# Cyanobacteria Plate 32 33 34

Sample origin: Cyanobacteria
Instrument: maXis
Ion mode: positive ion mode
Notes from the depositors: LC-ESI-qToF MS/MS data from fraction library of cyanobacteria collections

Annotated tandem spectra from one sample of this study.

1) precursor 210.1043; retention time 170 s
210.104 ... 100 "C12H17ClN+ precursor"
106.064 ... 52 "C7H8N+"
120.081 ... 16 "C8H10N+ loss of C4H7Cl"
107.074 ... 15 "C7H9N+•"
148.114 ... 8
174.129 ... 6 "C12H16N+ loss of HCl"
132.080 ... 4 "C9H10N+ loss of C3H7Cl"
121.084 ... 4
146.098 ... 4
144.081 ... 4
159.103 ... 3
93.059 ... 3
154.085 ... 3
108.078 ... 2
119.062 ... 2
-> Ion C12H17ClN+, likely [M+H]+ of C12H16ClN; structure open. Likely class: Pyridines and derivatives. (p = 0.96)

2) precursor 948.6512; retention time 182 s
412.286 ... 100 "C26H38NO3+"
430.295 ... 74 "C26H40NO4+"
466.316 ... 48 "C26H44NO6+"
413.285 ... 36
488.297 ... 35
931.624 ... 33 "C52H87N2O12+ loss of NH3"
431.299 ... 27
448.305 ... 25 "C26H42NO5+"
483.343 ... 25 "C26H47N2O6+"
932.627 ... 21 "C51H86N3O12+ loss of CH4"
337.251 ... 16 "C24H33O+"
467.319 ... 13
948.649 ... 8 "C52H90N3O12+ precursor"
449.305 ... 7 "C30H41O3+"
338.258 ... 6 "C22H32N3+"
933.627 ... 6
319.244 ... 5
432.305 ... 4
504.260 ... 4
209.132 ... 4
484.347 ... 4
934.635 ... 4
468.321 ... 3
414.291 ... 3
466.370 ... 3
302.178 ... 3
430.352 ... 3
227.146 ... 3
-> Ion formula C52H90N3O12+; adduct and structure open. This ion alone may not settle the call. (p = 0.92)

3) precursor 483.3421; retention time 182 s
430.295 ... 100 "C26H40NO4+ loss of 2 H2O + NH3"
412.283 ... 71 "C26H38NO3+ loss of H9NO3"
466.315 ... 66 "C26H44NO6+ loss of NH3"
448.306 ... 39 "C26H42NO5+ loss of H2O + NH3"
337.252 ... 29 "C24H33O+"
413.290 ... 28 "C23H41O6+ loss of C3H6N2"
467.316 ... 26
431.299 ... 21
209.133 ... 15 "C16H17+"
158.081 ... 14 "C7H12NO3+"
319.241 ... 13 "C24H31+"
449.314 ... 12 "C26H43NO5+•"
227.142 ... 12 "C16H19O+"
229.156 ... 11
241.192 ... 11 "C13H25N2O2+"
143.084 ... 11
199.152 ... 10
210.134 ... 9 "C8H20NO5+"
145.103 ... 9
175.147 ... 8 "C13H19+"
212.151 ... 8
249.107 ... 8 "C9H17N2O6+"
201.128 ... 8 "C14H17O+"
242.195 ... 7
149.095 ... 7 "C10H13O+"
185.136 ... 7
173.135 ... 7
189.131 ... 7
-> [M+NH4]+ of C26H43NO6: glycocholic acid, CC(CCC(=O)NCC(=O)O)C1CCC2C3C(O)CC4CC(O)CCC4(C)C3CC(O)C12C, or an isomer much like it. (p = 0.93).
Structure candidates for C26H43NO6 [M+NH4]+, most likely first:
- glycocholic acid, CC(CCC(=O)NCC(=O)O)C1CCC2C3C(O)CC4CC(O)CCC4(C)C3CC(O)C12C, p=0.44
- CC(CCC(=O)NCC(=O)O)C1CCC2C3(O)CCC4CC(O)CCC4(C)C3CC(O)C12C, p=0.07
- CC(CCC(=O)NCC(=O)O)C1CCC2C3CC(O)C4CC(O)CCC4(C)C3CC(O)C12C, p=0.04
- something else, p=0.45

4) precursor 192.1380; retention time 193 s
192.137 ... 100 "C12H18NO+ precursor"
119.049 ... 34 "C8H7O+ loss of C4H11N"
91.051 ... 10
114.091 ... 7 "C6H12NO+ loss of C6H6"
120.050 ... 5
-> Ion C12H18NO+, likely [M+H]+ of C12H17NO; structure open. Likely class: Benzene and substituted derivatives. (p = 0.99).
Structure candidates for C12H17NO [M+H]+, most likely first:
- DEET, CCN(CC)C(=O)c1cccc(C)c1, p=0.11
- N,N-diethyl-2-methylbenzamide, CCN(CC)C(=O)c1ccccc1C, p=0.04
- N,N-diethyl-4-methylbenzamide, CCN(CC)C(=O)c1ccc(C)cc1, p=0.04
- something else, p=0.81

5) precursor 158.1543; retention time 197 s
158.154 ... 100 "C9H20NO+ precursor"
102.091 ... 16 "C5H12NO+ loss of C4H8"
106.999 ... 2
103.094 ... 2
147.002 ... 1
116.006 ... 1
137.000 ... 1
144.093 ... 1
-> Ion C9H20NO+, likely [M+H]+ of C9H19NO; structure open. (p = 0.94)

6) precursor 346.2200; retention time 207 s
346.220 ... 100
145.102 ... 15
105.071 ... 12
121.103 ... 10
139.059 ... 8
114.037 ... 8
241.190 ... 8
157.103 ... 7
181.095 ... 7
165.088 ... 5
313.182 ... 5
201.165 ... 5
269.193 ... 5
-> No annotation.

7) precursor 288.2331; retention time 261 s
288.233 ... 100 "C19H30NO+ precursor"
117.071 ... 45 "C9H9+"
131.086 ... 18 "C10H11+"
173.132 ... 10 "C13H17+"
175.149 ... 4
115.054 ... 3 "C9H7+"
118.073 ... 3
105.068 ... 3
132.089 ... 3
129.069 ... 2
273.184 ... 2
109.101 ... 2 "C8H13+"
237.162 ... 2
119.086 ... 2 "C9H11+"
141.069 ... 2 "C11H9+"
91.053 ... 2 "C7H7+"
133.101 ... 2 "C10H13+"
255.174 ... 2
171.118 ... 2 "C13H15+"
219.140 ... 2
183.116 ... 2
116.062 ... 2
145.103 ... 2
218.151 ... 1
195.118 ... 1
184.170 ... 1
197.131 ... 1
159.116 ... 1
-> Ion formula C19H30NO+; adduct and structure open. (p = 1.00)

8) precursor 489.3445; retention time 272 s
256.168 ... 100
257.172 ... 15
172.097 ... 11 "C9H13N2Na+•"
274.180 ... 8 "C17H24NO2+"
254.100 ... 7
173.107 ... 4
-> Ion C30H46N2NaO2+, likely [2M+Na]+ of C15H23NO; structure open. Likely class: Benzene and substituted derivatives. This ion alone may not settle the call. (p = 0.93)

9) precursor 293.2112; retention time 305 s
275.201 ... 100 "C18H27O2+ loss of H2O"
293.208 ... 44 "C18H29O3+ precursor"
175.112 ... 37 "C12H15O+"
157.102 ... 37 "C12H13+"
159.119 ... 28
209.155 ... 25
193.123 ... 24 "C12H17O2+"
257.190 ... 24 "C18H25O+ loss of 2 H2O"
147.115 ... 22
145.100 ... 21
131.085 ... 18 "C10H11+"
133.102 ... 17 "C10H13+"
107.085 ... 16 "C8H11+"
183.118 ... 16
105.070 ... 14 "C8H9+"
173.131 ... 14 "C13H17+"
229.195 ... 14 "C17H25+ loss of CH2O2 + H2O"
119.085 ... 13 "C9H11+"
91.058 ... 12
276.206 ... 12
141.070 ... 11 "C11H9+"
179.140 ... 11
163.107 ... 11
258.198 ... 11 "C18H26O+•"
107.050 ... 11 "C7H7O+"
109.102 ... 10
267.091 ... 10
121.098 ... 10
-> Ion formula C18H29O3+; adduct and structure open. (p = 0.99)

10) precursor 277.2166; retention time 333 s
277.217 ... 100 "C18H29O2+ precursor"
175.148 ... 34 "C13H19+"
105.071 ... 24 "C8H9+"
259.206 ... 23 "C18H27O+ loss of H2O"
207.137 ... 21 "C13H19O2+ loss of C5H10"
241.196 ... 19 "C18H25+ loss of 2 H2O"
217.193 ... 16
133.103 ... 13
193.124 ... 13
147.117 ... 11 "C11H15+"
161.132 ... 11 "C12H17+"
109.102 ... 10 "C8H13+"
129.071 ... 10
203.140 ... 10
175.111 ... 9 "C12H15O+"
215.180 ... 9 "C16H23+ loss of C2H6O2"
107.087 ... 9
179.108 ... 8 "C11H15O2+ loss of C7H14"
221.154 ... 8 "C14H21O2+ loss of C4H8"
161.094 ... 7
135.116 ... 7 "C10H15+"
148.121 ... 6
231.217 ... 6
275.201 ... 5
197.133 ... 5 "C15H17+ loss of C3H12O2"
195.144 ... 5
139.074 ... 5
171.116 ... 5
-> Ion formula C18H29O2+; adduct and structure open. (p = 1.00)

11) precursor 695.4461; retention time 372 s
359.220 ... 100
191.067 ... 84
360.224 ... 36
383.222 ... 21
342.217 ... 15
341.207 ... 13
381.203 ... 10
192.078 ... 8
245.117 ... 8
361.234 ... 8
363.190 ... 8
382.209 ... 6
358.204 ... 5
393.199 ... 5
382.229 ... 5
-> Unknown.

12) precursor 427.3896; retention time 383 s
324.325 ... 100 "C21H42NO+"
325.330 ... 22
427.391 ... 11 "C25H51N2O3+ precursor"
359.210 ... 10
149.046 ... 5
-> Ion formula C25H51N2O3+; adduct and structure open. (p = 0.91).
Structure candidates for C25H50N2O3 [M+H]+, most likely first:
- carboxymethyl-dimethyl-[3-(octadecanoylamino)propyl]azanium, CCCCCCCCCCCCCCCCCC(=O)NCCC[N+](C)(C)CC(=O)[O-], p=0.18
- CC(C)CCCCCCCCCCCCCCC(=O)NCCC[N+](C)(C)CC(=O)[O-], p=0.04
- something else, p=0.78

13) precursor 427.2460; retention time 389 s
367.226 ... 100
368.228 ... 27
267.211 ... 14 "C20H27+"
324.327 ... 13
243.211 ... 8 "C18H27+"
173.135 ... 7
105.071 ... 6
151.073 ... 6 "C7H12NaO2+"
187.148 ... 5 "C14H19+"
325.330 ... 5
307.205 ... 4
157.097 ... 4
169.101 ... 4 "C13H13+"
200.152 ... 4
201.122 ... 4
99.024 ... 4
174.131 ... 4
197.128 ... 3
175.149 ... 3
145.102 ... 3
225.166 ... 3
131.085 ... 3
268.220 ... 3
211.143 ... 3
123.118 ... 3
285.218 ... 3
286.224 ... 3
109.103 ... 3
-> Ion C24H36NaO5+, likely [M+Na]+ of C24H36O5; structure open. (p = 0.93)

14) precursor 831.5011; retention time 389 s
367.224 ... 100
427.245 ... 76
368.227 ... 24
428.250 ... 23
307.204 ... 9
429.263 ... 7
285.223 ... 7 "C20H29O+"
369.235 ... 6
327.229 ... 5 "C20H32NaO2+"
267.209 ... 4
831.505 ... 3 "C48H72NaO10+ precursor"
243.205 ... 3
286.221 ... 3
-> Ion formula C48H72NaO10+; adduct and structure open. Likely class: Prenol lipids. (p = 0.99)

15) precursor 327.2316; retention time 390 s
267.210 ... 100 "C20H27+ loss of C2H4O2"
327.233 ... 26 "C22H31O2+ precursor"
268.214 ... 22
155.085 ... 21 "C12H11+"
173.132 ... 21 "C13H17+"
197.130 ... 18
225.165 ... 16 "C17H21+"
211.149 ... 13 "C16H19+"
183.117 ... 12 "C14H15+"
169.100 ... 11 "C13H13+"
109.100 ... 11
143.085 ... 11 "C11H11+"
209.132 ... 10 "C16H17+"
181.101 ... 10 "C14H13+"
285.223 ... 10
145.099 ... 10
198.140 ... 9
212.153 ... 9
224.159 ... 9
131.085 ... 8 "C10H11+"
95.083 ... 8
199.146 ... 8
171.115 ... 7
210.133 ... 7
157.101 ... 7 "C12H13+"
167.086 ... 5 "C13H11+"
188.116 ... 5
146.104 ... 5
-> Ion formula C22H31O2+; adduct and structure open. (p = 1.00)

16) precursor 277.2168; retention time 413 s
277.216 ... 100 "C18H29O2+ precursor"
135.117 ... 25 "C10H15+"
133.101 ... 17 "C10H13+"
259.206 ... 16 "C18H27O+ loss of H2O"
149.132 ... 13 "C11H17+"
121.102 ... 12 "C9H13+"
163.147 ... 12 "C12H19+"
207.138 ... 11 "C13H19O2+ loss of C5H10"
241.193 ... 10
195.139 ... 10
107.085 ... 9 "C8H11+"
145.101 ... 9 "C11H13+"
175.113 ... 8 "C12H15O+"
119.087 ... 8
95.087 ... 8
131.083 ... 7
105.069 ... 7 "C8H9+"
161.133 ... 7 "C12H17+"
109.101 ... 7 "C8H13+"
175.147 ... 7
147.116 ... 6 "C11H15+"
221.153 ... 6 "C14H21O2+ loss of C4H8"
149.095 ... 6 "C10H13O+"
215.179 ... 6 "C16H23+ loss of C2H6O2"
181.125 ... 6
177.161 ... 5
163.112 ... 5 "C11H15O+"
167.107 ... 5 "C10H15O2+"
-> Ion formula C18H29O2+; adduct and structure open. Likely class: Fatty Acyls. (p = 1.00)

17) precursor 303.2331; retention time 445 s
303.232 ... 100 "C20H31O2+ precursor"
133.101 ... 20 "C10H13+"
161.131 ... 16 "C12H17+"
135.116 ... 15 "C10H15+"
285.221 ... 12 "C20H29O+ loss of H2O"
189.165 ... 12 "C14H21+"
181.123 ... 10 "C11H17O2+"
119.084 ... 10
173.133 ... 9 "C13H17+"
121.102 ... 9 "C9H13+"
131.085 ... 8 "C10H11+"
123.120 ... 8
221.152 ... 8
147.081 ... 8 "C10H11O+"
105.069 ... 8
145.101 ... 8 "C11H13+"
109.101 ... 8 "C8H13+"
193.123 ... 8 "C12H17O2+"
91.056 ... 8
175.148 ... 8 "C13H19+"
247.168 ... 8 "C16H23O2+ loss of C4H8"
215.143 ... 7 "C15H19O+ loss of C5H12O"
175.113 ... 7
159.115 ... 6
257.194 ... 6
141.071 ... 6
207.136 ... 6
219.143 ... 6
-> Ion formula C20H31O2+; adduct and structure open. (p = 1.00)
